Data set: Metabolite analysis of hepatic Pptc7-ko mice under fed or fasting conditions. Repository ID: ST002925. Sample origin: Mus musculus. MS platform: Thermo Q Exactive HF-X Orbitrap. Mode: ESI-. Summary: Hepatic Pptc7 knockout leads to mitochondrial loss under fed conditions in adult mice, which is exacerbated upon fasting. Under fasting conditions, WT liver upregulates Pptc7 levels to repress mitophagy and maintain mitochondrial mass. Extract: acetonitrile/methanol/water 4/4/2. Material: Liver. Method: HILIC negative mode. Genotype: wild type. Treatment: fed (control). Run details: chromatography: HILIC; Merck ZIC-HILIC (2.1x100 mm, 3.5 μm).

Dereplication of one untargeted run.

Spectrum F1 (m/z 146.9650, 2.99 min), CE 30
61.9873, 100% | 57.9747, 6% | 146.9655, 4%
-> No confident match or formula.

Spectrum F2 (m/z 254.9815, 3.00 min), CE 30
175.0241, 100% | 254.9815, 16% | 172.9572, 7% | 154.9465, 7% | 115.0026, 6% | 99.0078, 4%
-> Ion C6H7O9S-, likely [M-H]- of C6H8O9S; structure open.
Peak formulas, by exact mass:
  m/z 115.0026 C4H3O4-
  m/z 175.0241 C6H7O6-
  m/z 254.9815 precursor
Candidates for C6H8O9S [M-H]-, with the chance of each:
  ascorbic acid 2-sulfate, O=C1OC(C(O)CO)C(O)=C1OS(=O)(=O)O (26%)
  Ascorbic acid 3-sulfate, O=C1OC(C(O)CO)C(OS(=O)(=O)O)=C1O (8%)
  other (66%)

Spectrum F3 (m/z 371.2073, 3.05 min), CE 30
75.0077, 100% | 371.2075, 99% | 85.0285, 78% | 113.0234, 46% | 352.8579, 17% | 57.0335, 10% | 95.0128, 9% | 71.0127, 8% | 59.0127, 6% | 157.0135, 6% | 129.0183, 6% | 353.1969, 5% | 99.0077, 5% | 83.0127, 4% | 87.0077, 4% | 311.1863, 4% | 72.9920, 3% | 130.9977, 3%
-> Ion C19H31O7-, likely [M-H]- of C19H32O7; structure open.
Peak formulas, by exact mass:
  m/z 57.0335 C3H5O-
  m/z 59.0127 C2H3O2-
  m/z 71.0127 C3H3O2-
  m/z 75.0077 C2H3O3-
  m/z 83.0127 C4H3O2-
  m/z 85.0285 C4H5O2-
  m/z 87.0077 C3H3O3-
  m/z 95.0128 C5H3O2-
  m/z 99.0077 C4H3O3-
  m/z 113.0234 C5H5O3-
  m/z 129.0183 C5H5O4-
  m/z 157.0135 C6H5O5-
  m/z 371.2075 precursor

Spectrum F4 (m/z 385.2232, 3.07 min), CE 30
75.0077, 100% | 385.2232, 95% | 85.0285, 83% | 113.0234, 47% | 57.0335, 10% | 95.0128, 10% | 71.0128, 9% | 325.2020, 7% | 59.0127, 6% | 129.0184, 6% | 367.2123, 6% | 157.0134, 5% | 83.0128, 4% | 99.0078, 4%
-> Ion C20H33O7-, likely [M-H]- of C20H34O7; structure open.
Peak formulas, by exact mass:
  m/z 57.0335 C3H5O-
  m/z 59.0127 C2H3O2-
  m/z 71.0128 C3H3O2-
  m/z 75.0077 C2H3O3-
  m/z 83.0128 C4H3O2-
  m/z 85.0285 C4H5O2-
  m/z 95.0128 C5H3O2-
  m/z 99.0078 C4H3O3-
  m/z 113.0234 C5H5O3-
  m/z 129.0184 C5H5O4-
  m/z 157.0134 C6H5O5-
  m/z 367.2123 C20H31O6-
  m/z 385.2232 precursor

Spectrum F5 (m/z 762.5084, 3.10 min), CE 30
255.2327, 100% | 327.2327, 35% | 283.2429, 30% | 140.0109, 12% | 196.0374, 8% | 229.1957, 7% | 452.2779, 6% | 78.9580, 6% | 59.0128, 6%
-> Level 3: PE 16:0_22:6 | C43H74NO8P | [M-H]-. Double-bond positions are not determined.
Peak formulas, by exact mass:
  m/z 59.0128 C2H3O2-
  m/z 78.9580 O3P-
  m/z 140.0109 C2H7NO4P-
  m/z 196.0374 C5H11NO5P-
  m/z 229.1957 C17H25-
  m/z 255.2327 C16H31O2-
  m/z 283.2429 C21H31-
  m/z 327.2327 C22H31O2-

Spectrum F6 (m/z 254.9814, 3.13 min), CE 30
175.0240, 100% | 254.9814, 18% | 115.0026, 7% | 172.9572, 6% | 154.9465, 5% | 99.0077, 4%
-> Ion C6H7O9S-, likely [M-H]- of C6H8O9S; structure open.
Peak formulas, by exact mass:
  m/z 115.0026 C4H3O4-
  m/z 175.0240 C6H7O6-
  m/z 254.9814 precursor
Candidates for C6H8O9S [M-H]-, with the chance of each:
  ascorbic acid 2-sulfate, O=C1OC(C(O)CO)C(O)=C1OS(=O)(=O)O (26%)
  Ascorbic acid 3-sulfate, O=C1OC(C(O)CO)C(OS(=O)(=O)O)=C1O (8%)
  other (66%)

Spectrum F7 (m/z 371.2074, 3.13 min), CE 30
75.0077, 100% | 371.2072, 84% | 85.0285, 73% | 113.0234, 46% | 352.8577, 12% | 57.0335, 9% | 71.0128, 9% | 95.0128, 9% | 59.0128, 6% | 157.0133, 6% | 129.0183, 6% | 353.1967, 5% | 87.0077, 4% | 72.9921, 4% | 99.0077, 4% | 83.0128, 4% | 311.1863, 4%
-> Ion C19H31O7-, likely [M-H]- of C19H32O7; structure open.
Peak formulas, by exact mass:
  m/z 57.0335 C3H5O-
  m/z 59.0128 C2H3O2-
  m/z 71.0128 C3H3O2-
  m/z 75.0077 C2H3O3-
  m/z 85.0285 C4H5O2-
  m/z 87.0077 C3H3O3-
  m/z 95.0128 C5H3O2-
  m/z 113.0234 C5H5O3-
  m/z 129.0183 C5H5O4-
  m/z 157.0133 C6H5O5-
  m/z 353.1967 C19H29O6-
  m/z 371.2072 precursor

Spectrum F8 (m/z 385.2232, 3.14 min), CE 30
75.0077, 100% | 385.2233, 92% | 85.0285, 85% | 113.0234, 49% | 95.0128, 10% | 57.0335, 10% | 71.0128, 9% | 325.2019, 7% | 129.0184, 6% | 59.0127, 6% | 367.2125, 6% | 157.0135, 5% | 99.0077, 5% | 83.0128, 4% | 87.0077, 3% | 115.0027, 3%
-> Ion C20H33O7-, likely [M-H]- of C20H34O7; structure open.
Peak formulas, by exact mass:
  m/z 57.0335 C3H5O-
  m/z 59.0127 C2H3O2-
  m/z 71.0128 C3H3O2-
  m/z 75.0077 C2H3O3-
  m/z 83.0128 C4H3O2-
  m/z 85.0285 C4H5O2-
  m/z 95.0128 C5H3O2-
  m/z 99.0077 C4H3O3-
  m/z 113.0234 C5H5O3-
  m/z 129.0184 C5H5O4-
  m/z 157.0135 C6H5O5-
  m/z 385.2233 precursor

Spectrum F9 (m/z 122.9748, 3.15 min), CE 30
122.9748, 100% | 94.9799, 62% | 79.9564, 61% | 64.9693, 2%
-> Ion C2H3O4S-, likely [M-H]- of C2H4O4S; structure open.
Peak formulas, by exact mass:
  m/z 94.9799 CH3O3S-
  m/z 122.9748 precursor
Candidates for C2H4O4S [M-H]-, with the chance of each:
  Sulfoacetaldehyde, O=CCS(=O)(=O)O (39%)
  oxirane-2-sulfonic acid, O=S(=O)(O)C1CO1 (4%)
  other (57%)

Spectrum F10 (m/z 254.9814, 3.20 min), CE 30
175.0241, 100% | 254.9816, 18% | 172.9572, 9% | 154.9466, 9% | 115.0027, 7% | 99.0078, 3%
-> Ion C6H7O9S-, likely [M-H]- of C6H8O9S; structure open.
Peak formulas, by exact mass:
  m/z 115.0027 C4H3O4-
  m/z 175.0241 C6H7O6-
  m/z 254.9816 precursor
Candidates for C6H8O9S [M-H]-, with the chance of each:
  ascorbic acid 2-sulfate, O=C1OC(C(O)CO)C(O)=C1OS(=O)(=O)O (26%)
  Ascorbic acid 3-sulfate, O=C1OC(C(O)CO)C(OS(=O)(=O)O)=C1O (8%)
  other (66%)

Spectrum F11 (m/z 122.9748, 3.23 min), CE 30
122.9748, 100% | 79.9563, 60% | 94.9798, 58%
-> Ion C2H3O4S-, likely [M-H]- of C2H4O4S; structure open.
Peak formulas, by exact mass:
  m/z 94.9798 CH3O3S-
  m/z 122.9748 precursor
Candidates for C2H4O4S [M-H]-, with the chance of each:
  Sulfoacetaldehyde, O=CCS(=O)(=O)O (39%)
  oxirane-2-sulfonic acid, O=S(=O)(O)C1CO1 (4%)
  other (57%)

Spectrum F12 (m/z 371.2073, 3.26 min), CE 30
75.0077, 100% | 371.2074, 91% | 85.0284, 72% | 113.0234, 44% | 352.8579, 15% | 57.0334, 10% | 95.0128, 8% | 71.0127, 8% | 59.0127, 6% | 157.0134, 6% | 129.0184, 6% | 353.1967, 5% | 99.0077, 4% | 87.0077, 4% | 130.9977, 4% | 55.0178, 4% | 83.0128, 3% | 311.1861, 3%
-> Ion C19H31O7-, likely [M-H]- of C19H32O7; structure open.
Peak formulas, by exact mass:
  m/z 57.0334 C3H5O-
  m/z 59.0127 C2H3O2-
  m/z 71.0127 C3H3O2-
  m/z 75.0077 C2H3O3-
  m/z 85.0284 C4H5O2-
  m/z 87.0077 C3H3O3-
  m/z 95.0128 C5H3O2-
  m/z 99.0077 C4H3O3-
  m/z 113.0234 C5H5O3-
  m/z 129.0184 C5H5O4-
  m/z 157.0134 C6H5O5-
  m/z 353.1967 C19H29O6-
  m/z 371.2074 precursor

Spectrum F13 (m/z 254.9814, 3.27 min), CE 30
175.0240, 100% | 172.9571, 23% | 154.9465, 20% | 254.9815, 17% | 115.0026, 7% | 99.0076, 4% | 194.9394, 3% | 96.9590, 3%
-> Ion C6H7O9S-, likely [M-H]- of C6H8O9S; structure open.
Peak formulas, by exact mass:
  m/z 115.0026 C4H3O4-
  m/z 175.0240 C6H7O6-
  m/z 254.9815 precursor
Candidates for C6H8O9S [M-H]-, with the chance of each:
  ascorbic acid 2-sulfate, O=C1OC(C(O)CO)C(O)=C1OS(=O)(=O)O (26%)
  Ascorbic acid 3-sulfate, O=C1OC(C(O)CO)C(OS(=O)(=O)O)=C1O (8%)
  other (66%)

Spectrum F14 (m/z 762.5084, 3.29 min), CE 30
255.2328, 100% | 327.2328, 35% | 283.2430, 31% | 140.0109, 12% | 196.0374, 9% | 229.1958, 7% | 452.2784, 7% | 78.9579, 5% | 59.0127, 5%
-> [M-H]- of PE 16:0_22:6, C43H74NO8P (rule-based lipid annotation). Double-bond positions are not determined.
Peak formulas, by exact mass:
  m/z 59.0127 C2H3O2-
  m/z 78.9579 O3P-
  m/z 140.0109 C2H7NO4P-
  m/z 196.0374 C5H11NO5P-
  m/z 229.1958 C17H25-
  m/z 255.2328 C16H31O2-
  m/z 283.2430 C21H31-
  m/z 327.2328 C22H31O2-
  m/z 452.2784 C28H38NO4-

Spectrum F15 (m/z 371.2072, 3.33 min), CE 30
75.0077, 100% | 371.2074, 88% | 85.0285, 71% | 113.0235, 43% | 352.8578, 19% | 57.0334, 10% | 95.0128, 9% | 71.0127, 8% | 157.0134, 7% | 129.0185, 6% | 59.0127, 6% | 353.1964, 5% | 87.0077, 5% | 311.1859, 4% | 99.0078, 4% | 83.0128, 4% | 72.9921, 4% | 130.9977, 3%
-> Ion C19H31O7-, likely [M-H]- of C19H32O7; structure open.
Peak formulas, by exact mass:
  m/z 57.0334 C3H5O-
  m/z 59.0127 C2H3O2-
  m/z 71.0127 C3H3O2-
  m/z 75.0077 C2H3O3-
  m/z 85.0285 C4H5O2-
  m/z 87.0077 C3H3O3-
  m/z 95.0128 C5H3O2-
  m/z 113.0235 C5H5O3-
  m/z 129.0185 C5H5O4-
  m/z 157.0134 C6H5O5-
  m/z 311.1859 C17H27O5-
  m/z 353.1964 C19H29O6-
  m/z 371.2074 precursor

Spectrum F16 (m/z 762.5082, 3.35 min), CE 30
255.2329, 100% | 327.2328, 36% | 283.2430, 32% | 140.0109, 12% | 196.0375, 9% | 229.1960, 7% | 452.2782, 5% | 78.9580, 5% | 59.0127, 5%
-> Level 3: PE 16:0_22:6 | C43H74NO8P | [M-H]-. Double-bond positions are not determined.
Peak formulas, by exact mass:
  m/z 59.0127 C2H3O2-
  m/z 78.9580 O3P-
  m/z 140.0109 C2H7NO4P-
  m/z 196.0375 C5H11NO5P-
  m/z 229.1960 C17H25-
  m/z 452.2782 C28H38NO4-

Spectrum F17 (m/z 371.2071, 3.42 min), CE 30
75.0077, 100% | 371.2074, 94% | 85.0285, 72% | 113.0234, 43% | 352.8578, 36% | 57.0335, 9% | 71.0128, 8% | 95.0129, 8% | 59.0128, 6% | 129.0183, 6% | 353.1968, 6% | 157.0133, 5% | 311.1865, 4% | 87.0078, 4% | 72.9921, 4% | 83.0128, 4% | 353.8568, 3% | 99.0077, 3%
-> Ion C19H31O7-, likely [M-H]- of C19H32O7; structure open.
Peak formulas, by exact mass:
  m/z 57.0335 C3H5O-
  m/z 59.0128 C2H3O2-
  m/z 71.0128 C3H3O2-
  m/z 75.0077 C2H3O3-
  m/z 85.0285 C4H5O2-
  m/z 87.0078 C3H3O3-
  m/z 95.0129 C5H3O2-
  m/z 113.0234 C5H5O3-
  m/z 129.0183 C5H5O4-
  m/z 157.0133 C6H5O5-
  m/z 353.1968 C19H29O6-
  m/z 371.2074 precursor

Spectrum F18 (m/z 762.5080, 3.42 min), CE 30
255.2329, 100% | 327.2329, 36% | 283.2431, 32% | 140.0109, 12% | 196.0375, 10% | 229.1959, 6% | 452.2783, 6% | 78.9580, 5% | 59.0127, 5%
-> Fragments are those of a phosphatidylethanolamine. Mass fits PE 16:0_22:6, C43H74NO8P, as [M-H]-.
Peak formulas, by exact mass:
  m/z 59.0127 C2H3O2-
  m/z 78.9580 O3P-
  m/z 140.0109 C2H7NO4P-
  m/z 196.0375 C5H11NO5P-
  m/z 229.1959 C17H25-
  m/z 452.2783 C28H38NO4-

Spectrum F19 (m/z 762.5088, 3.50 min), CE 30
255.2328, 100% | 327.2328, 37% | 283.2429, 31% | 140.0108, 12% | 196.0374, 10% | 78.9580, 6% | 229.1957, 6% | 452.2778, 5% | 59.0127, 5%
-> phosphatidylethanolamine; PE 16:0_22:6; C43H74NO8P; [M-H]-.
Peak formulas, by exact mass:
  m/z 59.0127 C2H3O2-
  m/z 78.9580 O3P-
  m/z 140.0108 C2H7NO4P-
  m/z 196.0374 C5H11NO5P-
  m/z 229.1957 C17H25-
  m/z 255.2328 C16H31O2-
  m/z 283.2429 C21H31-
  m/z 327.2328 C22H31O2-

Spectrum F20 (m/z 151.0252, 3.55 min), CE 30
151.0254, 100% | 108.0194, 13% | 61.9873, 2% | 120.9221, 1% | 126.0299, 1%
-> Composition C5H3N4O2-; not identified further.
Peak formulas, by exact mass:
  m/z 108.0194 C4H2N3O-
  m/z 151.0254 precursor

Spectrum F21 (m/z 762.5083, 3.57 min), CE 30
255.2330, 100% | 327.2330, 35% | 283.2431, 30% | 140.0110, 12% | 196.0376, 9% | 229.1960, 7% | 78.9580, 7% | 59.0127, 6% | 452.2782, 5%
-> phosphatidylethanolamine; PE 16:0_22:6; C43H74NO8P; [M-H]-. Double-bond positions are not determined.
Peak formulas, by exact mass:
  m/z 59.0127 C2H3O2-
  m/z 78.9580 O3P-
  m/z 140.0110 C2H7NO4P-
  m/z 196.0376 C5H11NO5P-
  m/z 229.1960 C17H25-
  m/z 452.2782 C28H38NO4-

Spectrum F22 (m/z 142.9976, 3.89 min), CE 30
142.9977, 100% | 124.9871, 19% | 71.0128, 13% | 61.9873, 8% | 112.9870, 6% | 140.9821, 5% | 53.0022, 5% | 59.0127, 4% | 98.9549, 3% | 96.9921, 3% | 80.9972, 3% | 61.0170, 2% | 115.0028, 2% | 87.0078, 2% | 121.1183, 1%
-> Composition C5H3O5-; not identified further.
Peak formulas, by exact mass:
  m/z 53.0022 C3HO-
  m/z 59.0127 C2H3O2-
  m/z 71.0128 C3H3O2-
  m/z 80.9972 C4HO2-
  m/z 87.0078 C3H3O3-
  m/z 96.9921 C4HO3-
  m/z 112.9870 C4HO4-
  m/z 115.0028 C4H3O4-
  m/z 142.9977 precursor

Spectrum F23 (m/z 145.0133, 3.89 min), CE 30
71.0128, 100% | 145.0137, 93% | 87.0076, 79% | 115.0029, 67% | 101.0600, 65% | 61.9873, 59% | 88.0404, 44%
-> Composition C5H5O5-; not identified further.
Peak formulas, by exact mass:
  m/z 71.0128 C3H3O2-
  m/z 87.0076 C3H3O3-
  m/z 115.0029 C4H3O4-
  m/z 145.0137 precursor

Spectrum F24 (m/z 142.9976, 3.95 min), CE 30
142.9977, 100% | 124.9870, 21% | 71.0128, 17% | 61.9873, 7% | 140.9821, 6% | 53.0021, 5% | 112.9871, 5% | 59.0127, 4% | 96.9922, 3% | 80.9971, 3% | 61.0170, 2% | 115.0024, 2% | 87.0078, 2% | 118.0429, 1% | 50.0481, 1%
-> Composition C5H3O5-; not identified further.
Peak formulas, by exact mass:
  m/z 53.0021 C3HO-
  m/z 59.0127 C2H3O2-
  m/z 71.0128 C3H3O2-
  m/z 80.9971 C4HO2-
  m/z 87.0078 C3H3O3-
  m/z 96.9922 C4HO3-
  m/z 112.9871 C4HO4-
  m/z 115.0024 C4H3O4-
  m/z 142.9977 precursor

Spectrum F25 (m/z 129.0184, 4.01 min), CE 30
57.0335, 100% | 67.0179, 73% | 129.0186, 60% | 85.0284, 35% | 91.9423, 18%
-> Composition C5H5O4-; not identified further.
Peak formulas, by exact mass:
  m/z 57.0335 C3H5O-
  m/z 67.0179 C4H3O-
  m/z 85.0284 C4H5O2-
  m/z 129.0186 precursor

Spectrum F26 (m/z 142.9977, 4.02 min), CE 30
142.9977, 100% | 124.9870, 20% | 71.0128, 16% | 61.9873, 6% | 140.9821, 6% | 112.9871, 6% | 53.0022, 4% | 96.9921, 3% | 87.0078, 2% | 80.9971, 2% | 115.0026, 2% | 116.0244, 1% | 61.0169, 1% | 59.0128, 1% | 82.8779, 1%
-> Composition C5H3O5-; not identified further.
Peak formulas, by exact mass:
  m/z 53.0022 C3HO-
  m/z 59.0128 C2H3O2-
  m/z 71.0128 C3H3O2-
  m/z 80.9971 C4HO2-
  m/z 87.0078 C3H3O3-
  m/z 96.9921 C4HO3-
  m/z 112.9871 C4HO4-
  m/z 115.0026 C4H3O4-
  m/z 142.9977 precursor

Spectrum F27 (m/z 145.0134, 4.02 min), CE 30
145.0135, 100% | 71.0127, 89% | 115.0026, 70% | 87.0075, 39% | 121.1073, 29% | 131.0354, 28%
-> Composition C5H5O5-; not identified further.
Peak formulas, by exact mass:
  m/z 71.0127 C3H3O2-
  m/z 87.0075 C3H3O3-
  m/z 115.0026 C4H3O4-
  m/z 145.0135 precursor

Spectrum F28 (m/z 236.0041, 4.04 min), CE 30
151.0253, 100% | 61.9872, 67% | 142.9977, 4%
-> Unassigned.

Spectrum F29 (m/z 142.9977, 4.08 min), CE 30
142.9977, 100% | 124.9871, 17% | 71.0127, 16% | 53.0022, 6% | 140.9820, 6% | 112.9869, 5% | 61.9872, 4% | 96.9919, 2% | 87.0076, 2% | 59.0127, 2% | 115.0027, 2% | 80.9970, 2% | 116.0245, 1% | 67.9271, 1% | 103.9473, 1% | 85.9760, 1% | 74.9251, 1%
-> Composition C5H3O5-; not identified further.
Peak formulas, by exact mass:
  m/z 53.0022 C3HO-
  m/z 59.0127 C2H3O2-
  m/z 71.0127 C3H3O2-
  m/z 80.9970 C4HO2-
  m/z 87.0076 C3H3O3-
  m/z 96.9919 C4HO3-
  m/z 112.9869 C4HO4-
  m/z 115.0027 C4H3O4-
  m/z 142.9977 precursor
